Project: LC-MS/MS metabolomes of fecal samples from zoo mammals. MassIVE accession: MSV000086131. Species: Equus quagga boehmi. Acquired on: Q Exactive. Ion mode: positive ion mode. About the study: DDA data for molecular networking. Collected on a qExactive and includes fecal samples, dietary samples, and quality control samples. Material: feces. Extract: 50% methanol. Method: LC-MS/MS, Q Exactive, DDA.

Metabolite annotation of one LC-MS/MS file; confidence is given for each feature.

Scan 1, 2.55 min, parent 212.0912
strong (>30%): 112.0392 [C5H6NO2+] 146.9737 169.9897 212.0913 [precursor]
medium (5-30%): 138.0911 [C8H12NO+ (C2H2O3 lost)] 147.9445 152.0339 [C7H6NO3+ (C3H8O lost)] 164.9844 166.0496 [C8H8NO3+ (C2H6O lost)] 166.0862 [C9H12NO2+ (CH2O2 lost)] 170.0447 [C7H8NO4+ (C3H6 lost)] 184.0966 [C9H14NO3+ (CO lost)]
weak (<5%): 100.0754 [C5H10NO+] 129.9342 137.0597 [C8H9O2+ (C2H5NO2 lost)] 149.0124 170.9928 194.0791
Result: Ion formula C10H14NO4+; adduct and structure open.

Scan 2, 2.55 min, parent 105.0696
strong (>30%): 105.0698 [precursor]
medium (5-30%): 79.0541 [C6H7+ (C2H2 lost)] 95.0490 103.0541
weak (<5%): 53.0389 [C4H5+ (C4H4 lost)]
Result: Ion formula C8H9+; adduct and structure open.

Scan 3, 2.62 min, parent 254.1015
strong (>30%): 101.0596 [C5H9O2+] 154.0498 [C7H8NO3+] 218.0809 [C12H12NO3+ (2 H2O lost)] 236.0913 [C12H14NO4+ (H2O lost)]
medium (5-30%): 55.0545 [C4H7+] 59.0493 [C3H7O+] 69.0336 [C4H5O+] 83.0491 [C5H7O+] 136.0392 [C7H6NO2+] 140.0342 [C6H6NO3+] 192.0648 [C10H10NO3+ (C2H6O2 lost)] 254.1017 [precursor]
weak (<5%): 208.0968 [C11H14NO3+ (CH2O2 lost)]
Result: Likely formula C12H15NO5 ([M+H]+, ion C12H16NO5+).

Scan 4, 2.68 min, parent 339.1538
strong (>30%): 110.0599 [C6H8NO+] 164.0704 [C9H10NO2+] 182.0810 [C9H12NO3+]
medium (5-30%): 84.0808 [C5H10N+] 122.0600 [C7H8NO+] 136.0757 [C8H10NO+] 140.0706 [C7H10NO2+] 150.0550 [C8H8NO2+] 152.0704 [C8H10NO2+] 154.0863 [C8H12NO2+] 168.0651 [C8H10NO3+] 172.0966 [C8H14NO3+] 223.1078 [C11H15N2O3+] 303.1334 [C16H19N2O4+ (2 H2O lost)] 321.1428
weak (<5%): 239.1011
Result: Ion formula C16H23N2O6+; adduct and structure open.

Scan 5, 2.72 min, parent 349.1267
strong (>30%): 295.0959 [C18H15O4+ (3 H2O lost)] 313.1062 [C18H17O5+ (2 H2O lost)] 331.1169 [C18H19O6+ (H2O lost)]
medium (5-30%): 225.0904 [C15H13O2+] 229.0854 [C14H13O3+] 239.0698 [C15H11O3+] 241.0853 [C15H13O3+] 249.0905 [C17H13O2+] 253.0854 [C16H13O3+ (C2H8O4 lost)] 257.0802 [C15H13O4+ (C3H8O3 lost)] 267.1010 [C17H15O3+ (CH6O4 lost)] 271.0959 [C16H15O4+ (C2H6O3 lost)] 275.0907 [C15H15O5+ (C3H6O2 lost)] 277.0852 [C18H13O3+ (H8O4 lost)] 285.1115 [C17H17O4+ (CH2O2 + H2O lost)] 289.1066 [C16H17O5+ (C2H4O2 lost)]
weak (<5%): 219.0803 [C16H11O+] 251.1064 [C17H15O2+ (CH6O5 lost)]
Result: Ion formula C18H21O7+; adduct and structure open.

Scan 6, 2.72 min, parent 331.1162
strong (>30%): 249.0906 [C17H13O2+ (CH6O4 lost)] 253.0854 [C16H13O3+ (C2H6O3 lost)] 267.1010 [C17H15O3+ (CH2O2 + H2O lost)] 271.0959 [C16H15O4+ (C2H4O2 lost)] 295.0959 [C18H15O4+ (2 H2O lost)] 313.1063 [C18H17O5+ (H2O lost)]
medium (5-30%): 211.0750 [C14H11O2+] 225.0904 [C15H13O2+] 229.0854 [C14H13O3+] 231.0812 [C17H11O+] 239.0699 [C15H11O3+ (C3H8O3 lost)] 241.0853 [C15H13O3+ (C3H6O3 lost)] 255.1012 [C16H15O3+ (C2H4O3 lost)] 257.0802 [C15H13O4+ (C3H6O2 lost)] 277.0853 [C18H13O3+ (3 H2O lost)] 285.1116 [C17H17O4+ (CH2O2 lost)] 289.1064 [C16H17O5+ (C2H2O lost)] 331.1171 [precursor]
Result: Ion formula C18H19O6+; adduct and structure open.

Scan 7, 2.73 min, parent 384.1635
strong (>30%): 295.0960 [C18H15O4+ (H11NO4 lost)] 313.1065 [C18H17O5+ (H9NO3 lost)] 331.1170 [C18H19O6+ (2 H2O + NH3 lost)]
medium (5-30%): 241.0848 [C15H13O3+] 249.0908 [C17H13O2+] 253.0853 [C16H13O3+] 267.1014 [C17H15O3+] 271.0965 [C16H15O4+] 275.0915 [C15H15O5+] 277.0856 285.1121 [C17H17O4+ (CH9NO4 lost)] 349.1273 [C18H21O7+ (H2O + NH3 lost)]
weak (<5%): 229.0857 257.0804 [C15H13O4+]
Result: Likely formula C18H22O8 ([M+NH4]+, ion C18H26NO8+).
Chance of each structure for C18H22O8 [M+NH4]+: 3-[2,3,4-tris(2-carboxyethyl)phenyl]propanoic acid, O=C(O)CCc1ccc(CCC(=O)O)c(CCC(=O)O)c1CCC(=O)O: 7% | OCc1c(-c2c(CO)c(CO)c(CO)c(CO)c2CO)ccc(O)c1O: 4% | none of these: 89%

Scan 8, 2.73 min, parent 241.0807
strong (>30%): 223.0711 [C10H11N2O4+ (H2O lost)] 224.0550 [C10H10NO5+ (NH3 lost)]
medium (5-30%): 87.0440 [C4H7O2+] 138.0184 [C6H4NO3+]
weak (<5%): 241.0836 [precursor]
Result: Likely formula C10H12N2O5 ([M+H]+, ion C10H13N2O5+).

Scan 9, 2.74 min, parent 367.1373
strong (>30%): 253.0871 295.0966 [C18H15O4+ (H8O4 lost)] 313.1060 [C18H17O5+ (3 H2O lost)]
medium (5-30%): 215.0690 229.0855 [C14H13O3+] 239.0698 [C15H11O3+] 249.0912 [C17H13O2+] 257.0811 [C15H13O4+] 267.1010 [C17H15O3+] 271.0966 [C16H15O4+ (C2H8O4 lost)] 275.0912 [C15H15O5+ (C3H8O3 lost)] 293.0993 331.1182 [C18H19O6+ (2 H2O lost)] 349.1044
weak (<5%): 188.0713 196.1182 277.0856 [C18H13O3+ (H10O5 lost)] 354.2505
Result: Likely formula C18H22O8 ([M+H]+, ion C18H23O8+).
Chance of each structure for C18H22O8 [M+H]+: 3-[2,3,4-tris(2-carboxyethyl)phenyl]propanoic acid, O=C(O)CCc1ccc(CCC(=O)O)c(CCC(=O)O)c1CCC(=O)O: 6% | OCc1c(-c2c(CO)c(CO)c(CO)c(CO)c2CO)ccc(O)c1O: 4% | none of these: 90%

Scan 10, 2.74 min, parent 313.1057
strong (>30%): 236.0915 249.0905 [C17H13O2+ (CH2O2 + H2O lost)] 253.0856 [C16H13O3+ (C2H4O2 lost)] 260.0915 267.1009 [C17H15O3+ (CH2O2 lost)] 271.0960 [C16H15O4+ (C2H2O lost)] 278.1018 295.0960 [C18H15O4+ (H2O lost)] 313.1057 [precursor]
medium (5-30%): 208.0969 211.0747 [C14H11O2+] 225.0905 [C15H13O2+ (C3H4O3 lost)] 229.0856 [C14H13O3+ (C4H4O2 lost)] 235.1070 250.1069 251.0692 [C16H11O3+ (C2H6O2 lost)] 277.0865 [C18H13O3+ (2 H2O lost)] 285.1115 [C17H17O4+ (CO lost)]
Result: Ion formula C18H17O5+; adduct and structure open.

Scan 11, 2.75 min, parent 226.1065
strong (>30%): 191.0701 [C11H11O3+ (H2O + NH3 lost)] 208.0965 [C11H14NO3+ (H2O lost)] 226.1071 [precursor]
medium (5-30%): 100.0756 [C5H10NO+] 126.0548 [C6H8NO2+] 140.0705 [C7H10NO2+ (C4H6O2 lost)] 143.9189 163.0750 [C10H11O2+ (CH5NO2 lost)] 180.0659 [C9H10NO3+ (C2H6O lost)] 180.1015 [C10H14NO2+ (CH2O2 lost)]
weak (<5%): 101.0597 [C5H9O2+] 122.0600 [C7H8NO+] 161.9292 163.0388 [C9H7O3+ (C2H9NO lost)] 165.0181 165.0779 190.0860 [C11H12NO2+ (2 H2O lost)] 208.0621
Result: Likely formula C11H15NO4 ([M+H]+, ion C11H16NO4+).

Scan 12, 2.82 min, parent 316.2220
strong (>30%): 72.0807 [C4H10N+] 84.0807 [C5H10N+] 129.1021 [C6H13N2O+] 130.0862 [C6H12NO2+] 142.1225 [C8H16NO+] 147.1126 [C6H15N2O2+]
medium (5-30%): 170.1174 [C9H16NO2+] 256.1538 [C13H22NO4+ (C2H8N2 lost)] 316.2225 [precursor]
Result: Likely formula C15H29N3O4 ([M+H]+, ion C15H30N3O4+).
Chance of each structure for C15H29N3O4 [M+H]+: CCCC(=O)NC(C(=O)NC(CCCCN)C(=O)O)C(C)C (in silico): 12% | none of these: 88%

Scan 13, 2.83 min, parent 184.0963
strong (>30%): 124.0757 [C7H10NO+ (C2H4O2 lost)] 138.0913 [C8H12NO+ (CH2O2 lost)] 166.0862 [C9H12NO2+ (H2O lost)] 184.0968 [precursor]
medium (5-30%): 95.0855 [C7H11+ (C2H3NO3 lost)] 110.0964 [C7H12N+ (C2H2O3 lost)] 113.9637 120.0807 [C8H10N+ (CH2O2 + H2O lost)] 123.0803 [C8H11O+ (CH3NO2 lost)] 131.9740 138.0550 [C7H8NO2+ (C2H6O lost)] 141.9589 148.0757 [C9H10NO+ (2 H2O lost)] 159.9693
weak (<5%): 72.9373 84.9597 121.0647 [C8H9O+ (CH5NO2 lost)] 143.9192
Result: Likely formula C9H13NO3 ([M+H]+, ion C9H14NO3+).

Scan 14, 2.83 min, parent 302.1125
strong (>30%): 84.0444 [C4H6NO+] 125.0709 [C6H9N2O+] 157.0608 [C6H9N2O3+] 160.0756 [C10H10NO+] 169.0607 [C7H9N2O3+] 231.0762 [C12H11N2O3+ (C3H5NO lost)] 239.0814 [C14H11N2O2+ (CH5NO2 lost)] 257.0916 [C14H13N2O3+ (CH3NO lost)] 285.0866 [C15H13N2O4+ (NH3 lost)]
medium (5-30%): 146.0598 [C9H8NO+] 158.0448 [C6H8NO4+] 158.0600 [C10H8NO+] 185.0709 [C11H9N2O+] 187.0863 [C11H11N2O+] 211.0865 [C13H11N2O+ (C2H5NO3 lost)] 241.0972 [C14H13N2O2+ (CH3NO2 lost)] 256.1079 [C14H14N3O2+ (CH2O2 lost)] 302.1130 [precursor]
Result: Ion formula C15H16N3O4+; adduct and structure open.

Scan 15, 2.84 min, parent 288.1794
strong (>30%): 112.0756 [C6H10NO+] 140.0705 [C7H10NO2+] 288.1803 [precursor]
medium (5-30%): 84.0808 [C5H10N+] 100.0755 [C5H10NO+] 101.0597 [C5H9O2+] 109.1010 [C8H13+] 146.0598 [C9H8NO+] 148.0758 [C9H10NO+] 170.1174 [C9H16NO2+] 188.0704 188.1277 [C9H18NO3+] 190.1225 [C12H16NO+ (C2H10O4 lost)] 206.1538 [C13H20NO+ (CH6O4 lost)] 234.1486 [C14H20NO2+ (3 H2O lost)] 252.1593 [C14H22NO3+ (2 H2O lost)] 270.1696 [C14H24NO4+ (H2O lost)] 271.1094
Result: Likely formula C14H25NO5 ([M+H]+, ion C14H26NO5+).

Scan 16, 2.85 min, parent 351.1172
strong (>30%): 333.1074 [C16H17N2O6+ (H2O lost)]
medium (5-30%): 315.0974 [C16H15N2O5+ (2 H2O lost)] 351.1172 [precursor]
weak (<5%): 287.1010
Result: Ion formula C16H19N2O7+; adduct and structure open.

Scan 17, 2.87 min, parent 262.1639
strong (>30%): 184.1331 [C10H18NO2+ (C2H6O3 lost)]
medium (5-30%): 88.0392 [C3H6NO2+] 182.1539 [C11H20NO+ (CH4O4 lost)] 202.1435 [C10H20NO3+ (C2H4O2 lost)] 208.1329 [C12H18NO2+ (3 H2O lost)] 226.1434 [C12H20NO3+ (2 H2O lost)] 262.1646 [precursor]
weak (<5%): 166.1226 [C10H16NO+ (C2H8O4 lost)] 191.1063 [C12H15O2+ (H9NO3 lost)] 244.1542 [C12H22NO4+ (H2O lost)]
Result: Ion formula C12H24NO5+; adduct and structure open.

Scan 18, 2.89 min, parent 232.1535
strong (>30%): 172.1330 [C9H18NO2+ (C2H4O2 lost)]
medium (5-30%): 154.1225 [C9H16NO+ (C2H6O3 lost)] 196.1329 [C11H18NO2+ (2 H2O lost)] 232.1540 [precursor]
Result: Ion formula C11H22NO4+; adduct and structure open.

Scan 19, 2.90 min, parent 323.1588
strong (>30%): 154.0861 [C8H12NO2+] 164.0704 [C9H10NO2+] 182.0810 [C9H12NO3+]
medium (5-30%): 124.0757 [C7H10NO+] 136.0756 [C8H10NO+] 142.0862 [C7H12NO2+] 152.0704 [C8H10NO2+] 305.1129
weak (<5%): 260.0906 [C14H14NO4+ (C2H9NO lost)] 287.1017
Result: Ion formula C16H23N2O5+; adduct and structure open.

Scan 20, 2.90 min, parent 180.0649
strong (>30%): 56.9650 97.9912 108.0443 [C6H6NO+ (C3H4O2 lost)] 134.0599 [C8H8NO+ (CH2O2 lost)] 152.0705 [C8H10NO2+ (CO lost)]
medium (5-30%): 106.0651 [C7H8N+ (C2H2O3 lost)] 116.0018 133.0344 156.0505 180.0653 [precursor]
Result: Ion formula C9H10NO3+; adduct and structure open.
